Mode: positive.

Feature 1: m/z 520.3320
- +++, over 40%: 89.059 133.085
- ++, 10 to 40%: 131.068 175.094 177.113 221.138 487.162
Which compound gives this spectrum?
Level 3: C22H46O12 | [M+NH4]+ | undecaethylene glycol or isomer | OCCOCCOCCOCCOCCOCCOCCOCCOCCOCCOCCO. Belongs to Organic oxygen compounds > Organooxygen compounds. Retention time: 223 s.
Peak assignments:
- 89.059 = C4H9O2+
- 133.085 = C6H13O3+
- 177.113 = C8H17O4+
- 221.138 = C10H21O5+

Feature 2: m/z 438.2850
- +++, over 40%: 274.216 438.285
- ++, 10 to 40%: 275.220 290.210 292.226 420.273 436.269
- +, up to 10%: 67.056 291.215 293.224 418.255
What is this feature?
Formula only (level 4): C24H39NO6, [M+H]+. Retention time: 288 s.
Peak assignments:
- 274.216 = C18H28NO+ (loss of C6H12O5)
- 292.226 = C18H30NO2+ (loss of C6H10O4)
- 420.273 = C24H38NO5+ (loss of H2O)
- 438.285 = precursor

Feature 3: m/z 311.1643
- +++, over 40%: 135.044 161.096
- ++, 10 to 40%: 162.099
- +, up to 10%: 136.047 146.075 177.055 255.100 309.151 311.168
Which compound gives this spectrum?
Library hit: Avobenzone; C20H22O3; [M+H]+; COc1ccc(C(=O)CC(=O)c2ccc(C(C)(C)C)cc2)cc1. Compound class: Phenylpropanoids and polyketides > Linear 1,3-diarylpropanoids. Retention time: 504 s.
Peak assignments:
- 135.044 = C8H7O2+ methylenedioxybenzyl or methoxybenzoyl
- 161.096 = C11H13O+ (*C(=O)c1ccc(C(C)(C)C)cc1)
- 177.055 = C10H9O3+ (*C(=O)CC(=O)c1ccc(OC)cc1)
- 311.168 = precursor

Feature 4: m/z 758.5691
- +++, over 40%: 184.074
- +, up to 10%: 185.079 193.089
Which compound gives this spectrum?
Likely formula C42H80NO8P ([M+H]+, ion C42H81NO8P+). Likely class: Glycerophospholipids. (p = 0.98). Retention time: 597 s.
Peak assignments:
- 184.074 = C5H15NO4P+

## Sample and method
Species: Homo sapiens
Instrument: maXis
Preparation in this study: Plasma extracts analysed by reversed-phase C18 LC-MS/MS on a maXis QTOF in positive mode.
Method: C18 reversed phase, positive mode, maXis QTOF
Material: blood plasma
Title: ONR - Human-Plasma - QTOF
